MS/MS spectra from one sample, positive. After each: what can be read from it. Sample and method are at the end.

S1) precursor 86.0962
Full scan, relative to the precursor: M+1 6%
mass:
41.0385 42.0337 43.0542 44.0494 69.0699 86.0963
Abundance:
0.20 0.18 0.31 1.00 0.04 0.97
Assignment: Ion formula C5H12N+; adduct and structure open. Possibly formed in the source. Estimated probability 1.00. Eluted at 5.2 min. CE 50.
Assigned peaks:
- 41.0385 C3H5+
- 42.0337 C2H4N+
- 43.0542 C3H7+
- 44.0494 C2H6N+
- 69.0699 C5H9+
- 86.0963 C5H12N+ (precursor)

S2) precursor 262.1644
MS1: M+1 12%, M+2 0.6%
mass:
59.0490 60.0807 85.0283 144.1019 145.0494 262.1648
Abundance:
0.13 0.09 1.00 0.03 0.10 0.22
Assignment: Lipid: CAR 5:0;O (C12H23NO5, [M+H]+). Eluted at 5.2 min. CE 50.
Assigned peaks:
- 59.0490 C3H7O+
- 60.0807 C3H10N+
- 85.0283 C4H5O2+
- 145.0494 C6H9O4+
- 262.1648 C12H24NO5+ (precursor)

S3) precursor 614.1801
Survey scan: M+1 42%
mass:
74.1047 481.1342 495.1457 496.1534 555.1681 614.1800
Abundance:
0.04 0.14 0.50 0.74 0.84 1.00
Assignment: Unassigned. Eluted at 5.3 min. CE 50.

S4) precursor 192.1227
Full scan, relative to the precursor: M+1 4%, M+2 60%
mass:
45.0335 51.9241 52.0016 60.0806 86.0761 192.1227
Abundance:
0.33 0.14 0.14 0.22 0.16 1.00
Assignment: Ion formula C8H18NO4+; adduct and structure open. Estimated probability 0.95. Eluted at 5.4 min. CE 50.
Assigned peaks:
- 45.0335 C2H5O+
- 60.0806 C3H10N+
- 192.1227 C8H18NO4+ (precursor)

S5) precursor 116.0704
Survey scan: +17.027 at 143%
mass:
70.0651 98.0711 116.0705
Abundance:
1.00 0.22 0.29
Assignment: [M+H]+ of C5H9NO2: Proline, O=C(O)C1CCCN1. Estimated probability 0.96. Eluted at 5.5 min. CE 50.
Possible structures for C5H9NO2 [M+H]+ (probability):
- Proline, O=C(O)C1CCCN1, p=96%
- other, p=4%
Assigned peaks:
- 70.0651 C4H8N+ pyrrolinium (proline/pyrrolidine immonium)
- 116.0705 C5H10NO2+ (precursor)

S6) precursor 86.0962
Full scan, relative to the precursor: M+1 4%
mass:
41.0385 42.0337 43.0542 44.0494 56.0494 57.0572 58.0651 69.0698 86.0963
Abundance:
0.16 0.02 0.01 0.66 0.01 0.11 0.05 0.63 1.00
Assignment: Ion formula C5H12N+; adduct and structure open. Possibly formed in the source. Estimated probability 1.00. Eluted at 5.6 min. CE 50.
Assigned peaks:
- 41.0385 C3H5+
- 44.0494 C2H6N+
- 58.0651 C3H8N+
- 69.0698 C5H9+
- 86.0963 C5H12N+ (precursor)

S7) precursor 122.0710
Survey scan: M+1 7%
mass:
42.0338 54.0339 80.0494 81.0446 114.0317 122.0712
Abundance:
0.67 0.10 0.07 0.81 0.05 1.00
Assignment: Ion formula C6H8N3+; adduct and structure open. Estimated probability 1.00. Eluted at 5.6 min. CE 50.
Assigned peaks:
- 42.0338 C2H4N+
- 54.0339 C3H4N+
- 80.0494 C5H6N+
- 81.0446 C4H5N2+
- 122.0712 C6H8N3+ (precursor)

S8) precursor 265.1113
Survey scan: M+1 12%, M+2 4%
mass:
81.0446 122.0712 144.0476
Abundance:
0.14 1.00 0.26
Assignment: [M]+ of Thiamine (C12H17N4OS); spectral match. Cc1ncc(C[n+]2csc(CCO)c2C)c(=N)[nH]1. Eluted at 5.7 min. CE 50.
Assigned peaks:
- 81.0446 C4H5N2+
- 122.0712 C6H8N3+ (*Cc1cnc(C)[nH]c1=N)
- 144.0476 C6H10NOS+

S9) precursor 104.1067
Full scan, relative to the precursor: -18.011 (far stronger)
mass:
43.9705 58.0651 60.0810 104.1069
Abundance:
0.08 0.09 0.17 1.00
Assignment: Ion formula C5H14NO+; adduct and structure open. Estimated probability 1.00. Eluted at 5.7 min. CE 50.
Assigned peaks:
- 58.0651 C3H8N+
- 60.0810 C3H10N+
- 104.1069 C5H14NO+ (precursor)

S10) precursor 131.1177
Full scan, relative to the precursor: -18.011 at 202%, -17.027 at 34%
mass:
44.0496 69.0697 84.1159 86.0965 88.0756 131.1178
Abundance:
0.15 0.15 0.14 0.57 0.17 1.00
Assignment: Likely formula C6H14N2O ([M+H]+, ion C6H15N2O+). Estimated probability 0.92. Eluted at 5.8 min. CE 50.
Possible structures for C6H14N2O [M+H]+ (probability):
- isoleucinamide, CCC(C)C(N)C(N)=O, p=47%
- CC(C)CC(N)C(N)=O, p=5%
- other, p=48%
Assigned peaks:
- 44.0496 C2H6N+
- 69.0697 C5H9+
- 86.0965 C5H12N+
- 88.0756 C4H10NO+
- 131.1178 C6H15N2O+ (precursor)

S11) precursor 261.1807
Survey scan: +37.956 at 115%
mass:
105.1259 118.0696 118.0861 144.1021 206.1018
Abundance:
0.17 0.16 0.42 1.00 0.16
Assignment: Ion formula C12H25N2O4+; adduct and structure open. Estimated probability 0.92. Eluted at 5.8 min. CE 50.
Assigned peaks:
- 118.0861 C5H12NO2+
- 144.1021 C7H14NO2+

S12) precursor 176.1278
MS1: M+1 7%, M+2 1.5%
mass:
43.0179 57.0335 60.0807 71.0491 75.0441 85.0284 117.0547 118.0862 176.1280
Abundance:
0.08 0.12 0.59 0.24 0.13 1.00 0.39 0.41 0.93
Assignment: Ion formula C8H18NO3+; adduct and structure open. Estimated probability 1.00. Eluted at 5.9 min. CE 50.
Assigned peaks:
- 43.0179 C2H3O+
- 57.0335 C3H5O+
- 60.0807 C3H10N+
- 71.0491 C4H7O+
- 75.0441 C3H7O2+
- 85.0284 C4H5O2+
- 117.0547 C5H9O3+
- 118.0862 C5H12NO2+
- 176.1280 C8H18NO3+ (precursor)

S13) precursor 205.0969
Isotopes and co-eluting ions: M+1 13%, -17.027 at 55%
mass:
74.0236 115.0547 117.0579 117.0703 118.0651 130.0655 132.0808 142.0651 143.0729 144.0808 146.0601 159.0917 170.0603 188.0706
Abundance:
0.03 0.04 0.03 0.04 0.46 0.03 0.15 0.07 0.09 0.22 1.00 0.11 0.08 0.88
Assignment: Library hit: Tryptophan; C11H12N2O2; [M+H]+; NC(Cc1c[nH]c2ccccc12)C(=O)O. Eluted at 5.9 min. CE 50.
Assigned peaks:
- 74.0236 C2H4NO2+
- 115.0547 C9H7+
- 117.0703 C9H9+
- 118.0651 C8H8N+ (*c1c[nH]c2ccccc12)
- 130.0655 C9H8N+ indolylmethyl (quinolinium)
- 132.0808 C9H10N+ (*Cc1c[nH]c2ccccc12)
- 142.0651 C10H8N+
- 144.0808 C10H10N+
- 146.0601 C9H8NO+
- 159.0917 C10H11N2+ tryptophan immonium
- 170.0603 C11H8NO+
- 188.0706 C11H10NO2+

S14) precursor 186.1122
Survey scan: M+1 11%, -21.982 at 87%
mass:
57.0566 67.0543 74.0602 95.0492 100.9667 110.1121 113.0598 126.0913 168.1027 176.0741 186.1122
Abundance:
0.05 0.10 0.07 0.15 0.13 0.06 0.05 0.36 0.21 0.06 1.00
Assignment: Likely formula C9H15NO3 ([M+H]+, ion C9H16NO3+). Estimated probability 0.96. Eluted at 5.9 min. CE 50.
Possible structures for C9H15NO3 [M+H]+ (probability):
- Ecgonine, CN1C2CCC1C(C(=O)O)C(O)C2, p=31%
- other, p=69%
Assigned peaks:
- 67.0543 C5H7+
- 74.0602 C3H8NO+
- 95.0492 C6H7O+
- 113.0598 C6H9O2+
- 126.0913 C7H12NO+
- 168.1027 C9H14NO2+
- 186.1122 C9H16NO3+ (precursor)

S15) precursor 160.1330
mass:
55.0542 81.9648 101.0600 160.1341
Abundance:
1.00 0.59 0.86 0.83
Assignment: Ion formula C8H18NO2+; adduct and structure open. Estimated probability 1.00. Eluted at 6.0 min. CE 50.
Assigned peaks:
- 55.0542 C4H7+
- 101.0600 C5H9O2+
- 160.1341 C8H18NO2+ (precursor)

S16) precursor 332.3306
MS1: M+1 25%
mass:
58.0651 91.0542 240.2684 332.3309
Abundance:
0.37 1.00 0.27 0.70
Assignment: Ion formula C23H42N+; adduct and structure open. Estimated probability 1.00. Eluted at 6.0 min. CE 50.
Assigned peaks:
- 58.0651 C3H8N+
- 91.0542 C7H7+
- 240.2684 C16H34N+
- 332.3309 C23H42N+ (precursor)

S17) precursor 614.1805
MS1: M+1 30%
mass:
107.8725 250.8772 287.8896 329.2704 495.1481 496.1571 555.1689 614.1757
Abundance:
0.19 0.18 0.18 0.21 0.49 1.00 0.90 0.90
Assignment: Not annotated. Eluted at 6.2 min. CE 50.

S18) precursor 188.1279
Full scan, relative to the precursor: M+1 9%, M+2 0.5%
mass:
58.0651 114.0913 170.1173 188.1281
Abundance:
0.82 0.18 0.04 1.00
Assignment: Ion formula C9H18NO3+; adduct and structure open. Estimated probability 0.99. Eluted at 6.2 min. CE 50.
Assigned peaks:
- 58.0651 C3H8N+
- 114.0913 C6H12NO+
- 170.1173 C9H16NO2+
- 188.1281 C9H18NO3+ (precursor)

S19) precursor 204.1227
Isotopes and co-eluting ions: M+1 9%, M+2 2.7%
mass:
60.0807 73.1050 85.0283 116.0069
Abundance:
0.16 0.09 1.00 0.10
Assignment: Ion formula C9H18NO4+; adduct and structure open. Estimated probability 1.00. Eluted at 6.2 min. CE 50.
Assigned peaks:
- 60.0807 C3H10N+
- 85.0283 C4H5O2+

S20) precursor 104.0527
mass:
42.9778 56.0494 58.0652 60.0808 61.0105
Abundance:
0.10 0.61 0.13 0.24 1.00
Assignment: Ion formula C4H10NS+; adduct and structure open. Possibly formed in the source. Estimated probability 1.00. Eluted at 6.2 min. CE 50.
Assigned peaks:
- 56.0494 C3H6N+
- 58.0652 C3H8N+
- 60.0808 C3H10N+
- 61.0105 C2H5S+

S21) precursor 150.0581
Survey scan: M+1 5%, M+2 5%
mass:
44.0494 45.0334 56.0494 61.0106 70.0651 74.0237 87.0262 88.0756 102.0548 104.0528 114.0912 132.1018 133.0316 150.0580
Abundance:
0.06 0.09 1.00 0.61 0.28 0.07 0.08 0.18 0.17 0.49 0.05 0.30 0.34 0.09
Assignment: Tentative: Methionine (C5H11NO2S, [M+H]+), C(CC(N)C(=O)O)SC, or a close isomer. Eluted at 6.3 min. CE 50.
Assigned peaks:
- 44.0494 C2H6N+
- 56.0494 C3H6N+
- 61.0106 C2H5S+
- 70.0651 C4H8N+
- 87.0262 C4H7S+
- 102.0548 C4H8NO2+
- 104.0528 C4H10NS+
- 133.0316 C5H9O2S+
- 150.0580 C5H12NO2S+ (precursor)

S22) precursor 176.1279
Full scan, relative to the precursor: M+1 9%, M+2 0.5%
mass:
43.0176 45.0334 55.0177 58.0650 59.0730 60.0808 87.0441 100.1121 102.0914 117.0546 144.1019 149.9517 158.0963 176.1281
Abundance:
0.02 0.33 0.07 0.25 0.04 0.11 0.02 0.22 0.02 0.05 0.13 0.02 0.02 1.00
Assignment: Ion formula C8H18NO3+; adduct and structure open. Estimated probability 0.99. Eluted at 6.3 min. CE 50.
Assigned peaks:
- 43.0176 C2H3O+
- 45.0334 C2H5O+
- 55.0177 C3H3O+
- 58.0650 C3H8N+
- 60.0808 C3H10N+
- 87.0441 C4H7O2+
- 100.1121 C6H14N+
- 102.0914 C5H12NO+
- 117.0546 C5H9O3+
- 144.1019 C7H14NO2+
- 176.1281 C8H18NO3+ (precursor)

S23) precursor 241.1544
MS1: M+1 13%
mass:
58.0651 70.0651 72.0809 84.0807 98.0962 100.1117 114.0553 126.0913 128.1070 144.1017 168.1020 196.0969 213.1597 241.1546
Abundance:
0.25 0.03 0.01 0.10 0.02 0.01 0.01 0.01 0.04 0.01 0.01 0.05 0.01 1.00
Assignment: Ion formula C12H21N2O3+; adduct and structure open. Estimated probability 1.00. Eluted at 6.3 min. CE 50.
Possible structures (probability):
- N,N-dimethyl-prolyl-proline, C[N+]1(C)CCCC1C(=O)N1CCCC1C(=O)O as [M]+, p=30%
- CN(C)CCC=CC(=O)N1CCCC1C(=O)O as [M+H]+ (in silico), p=3%
- other, p=67%
Assigned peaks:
- 58.0651 C3H8N+
- 70.0651 C4H8N+
- 84.0807 C5H10N+
- 98.0962 C6H12N+
- 128.1070 C7H14NO+
- 144.1017 C7H14NO2+
- 168.1020 C9H14NO2+
- 196.0969 C10H14NO3+
- 241.1546 C12H21N2O3+ (precursor)

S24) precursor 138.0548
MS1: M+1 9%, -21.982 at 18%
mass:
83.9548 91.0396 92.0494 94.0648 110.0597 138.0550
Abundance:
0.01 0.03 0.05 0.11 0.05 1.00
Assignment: Ion formula C7H8NO2+; adduct and structure open. Estimated probability 1.00. Eluted at 6.3 min. CE 50.
Assigned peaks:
- 92.0494 C6H6N+
- 94.0648 C6H8N+
- 110.0597 C6H8NO+
- 138.0550 C7H8NO2+ (precursor)

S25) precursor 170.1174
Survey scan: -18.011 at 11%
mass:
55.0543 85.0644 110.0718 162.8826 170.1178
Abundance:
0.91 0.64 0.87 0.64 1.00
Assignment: Ion formula C9H16NO2+; adduct and structure open. Estimated probability 0.97. Eluted at 6.4 min. CE 50.
Assigned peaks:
- 55.0543 C4H7+
- 85.0644 C5H9O+
- 170.1178 C9H16NO2+ (precursor)

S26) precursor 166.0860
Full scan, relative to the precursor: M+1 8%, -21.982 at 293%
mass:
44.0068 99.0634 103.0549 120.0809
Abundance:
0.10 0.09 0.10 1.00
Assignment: Likely formula C9H11NO2 ([M+H]+, ion C9H12NO2+). Estimated probability 0.93. Eluted at 6.4 min. CE 50.
Possible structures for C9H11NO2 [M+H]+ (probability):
- Phenylalanine, NC(Cc1ccccc1)C(=O)O, p=37%
- other, p=63%
Assigned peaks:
- 103.0549 C8H7+
- 120.0809 C8H10N+

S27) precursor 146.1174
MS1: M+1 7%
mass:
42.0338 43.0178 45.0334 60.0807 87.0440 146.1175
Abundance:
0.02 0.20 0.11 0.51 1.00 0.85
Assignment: Ion formula C7H16NO2+; adduct and structure open. Estimated probability 1.00. Eluted at 6.5 min. CE 50.
Assigned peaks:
- 43.0178 C2H3O+
- 45.0334 C2H5O+
- 60.0807 C3H10N+
- 87.0440 C4H7O2+
- 146.1175 C7H16NO2+ (precursor)

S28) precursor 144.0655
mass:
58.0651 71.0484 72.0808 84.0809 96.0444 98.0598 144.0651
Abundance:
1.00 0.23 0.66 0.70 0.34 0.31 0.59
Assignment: Ion formula C6H10NO3+; adduct and structure open. Estimated probability 1.00. Eluted at 6.5 min. CE 50.
Possible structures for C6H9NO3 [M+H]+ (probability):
- Trimethadione, CN1C(=O)OC(C)(C)C1=O, p=25%
- other, p=75%
Assigned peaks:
- 58.0651 C3H8N+
- 71.0484 C4H7O+
- 72.0808 C4H10N+
- 96.0444 C5H6NO+
- 98.0598 C5H8NO+
- 144.0651 C6H10NO3+ (precursor)

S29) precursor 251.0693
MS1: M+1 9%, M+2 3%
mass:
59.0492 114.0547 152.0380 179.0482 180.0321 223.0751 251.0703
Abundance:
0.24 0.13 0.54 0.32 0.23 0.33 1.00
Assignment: Ion formula C8H15N2O5S+; adduct and structure open. Estimated probability 0.99. Eluted at 6.5 min. CE 50.
Assigned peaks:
- 59.0492 C3H7O+
- 114.0547 C5H8NO2+
- 152.0380 C4H10NO3S+
- 179.0482 C5H11N2O3S+
- 180.0321 C5H10NO4S+
- 223.0751 C7H15N2O4S+
- 251.0703 C8H15N2O5S+ (precursor)

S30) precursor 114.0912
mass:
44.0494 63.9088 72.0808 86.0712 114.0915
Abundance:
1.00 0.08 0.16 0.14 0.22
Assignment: Ion formula C6H12NO+; adduct and structure open. Estimated probability 0.99. Eluted at 6.7 min. CE 50.
Assigned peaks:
- 44.0494 C2H6N+
- 72.0808 C4H10N+
- 114.0915 C6H12NO+ (precursor)

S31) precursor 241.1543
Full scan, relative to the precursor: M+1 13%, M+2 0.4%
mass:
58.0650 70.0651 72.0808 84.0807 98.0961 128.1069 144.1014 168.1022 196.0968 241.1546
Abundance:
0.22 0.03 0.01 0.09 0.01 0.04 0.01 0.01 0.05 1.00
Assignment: Ion formula C12H21N2O3+; adduct and structure open. Estimated probability 1.00. Eluted at 6.7 min. CE 50.
Possible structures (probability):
- N,N-dimethyl-prolyl-proline, C[N+]1(C)CCCC1C(=O)N1CCCC1C(=O)O as [M]+, p=30%
- CN(C)CCC=CC(=O)N1CCCC1C(=O)O as [M+H]+ (in silico), p=3%
- other, p=67%
Assigned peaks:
- 58.0650 C3H8N+
- 70.0651 C4H8N+
- 84.0807 C5H10N+
- 98.0961 C6H12N+
- 128.1069 C7H14NO+
- 144.1014 C7H14NO2+
- 168.1022 C9H14NO2+
- 196.0968 C10H14NO3+
- 241.1546 C12H21N2O3+ (precursor)

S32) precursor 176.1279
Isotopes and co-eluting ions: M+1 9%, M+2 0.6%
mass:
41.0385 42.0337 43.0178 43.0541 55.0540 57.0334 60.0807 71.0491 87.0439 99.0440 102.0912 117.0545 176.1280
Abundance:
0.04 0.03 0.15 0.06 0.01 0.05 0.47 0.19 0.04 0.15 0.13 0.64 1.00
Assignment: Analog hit: Carnitine | C[N+](C)(C)CC(O)CC(=O)[O-] | [M+H]+ | delta +14.0157 | +CH2. Formula C8H17NO3, [M+H]+. Probably one more CH2 (methylated form or homolog); the site is not known. Eluted at 6.7 min. CE 50.
Assigned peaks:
- 41.0385 C3H5+
- 43.0178 C2H3O+
- 43.0541 C3H7+
- 55.0540 C4H7+
- 57.0334 C3H5O+
- 60.0807 C3H10N+
- 71.0491 C4H7O+
- 99.0440 C5H7O2+
- 102.0912 C5H12NO+
- 117.0545 C5H9O3+
- 176.1280 C8H18NO3+ (precursor)

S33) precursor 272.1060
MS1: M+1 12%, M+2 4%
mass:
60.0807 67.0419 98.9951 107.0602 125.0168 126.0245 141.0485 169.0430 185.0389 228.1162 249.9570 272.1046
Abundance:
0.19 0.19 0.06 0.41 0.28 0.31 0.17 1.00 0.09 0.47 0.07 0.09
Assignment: Ion formula C11H18N3O3S+; adduct and structure open. Estimated probability 1.00. Eluted at 6.8 min. CE 50.
Assigned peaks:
- 60.0807 C3H10N+
- 107.0602 C6H7N2+
- 125.0168 C5H5N2S+
- 126.0245 C5H6N2S+•
- 141.0485 C6H9N2S+
- 169.0430 C7H9N2OS+
- 228.1162 C10H18N3OS+
- 272.1046 C11H18N3O3S+ (precursor)

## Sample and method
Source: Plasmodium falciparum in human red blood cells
Acquired on: Thermo Orbitrap Exploris 240
Health: infected
Treatment: vehicle (DMSO)
Time: 12 h
Material: red blood cells
Strain: PfD7-GFP
This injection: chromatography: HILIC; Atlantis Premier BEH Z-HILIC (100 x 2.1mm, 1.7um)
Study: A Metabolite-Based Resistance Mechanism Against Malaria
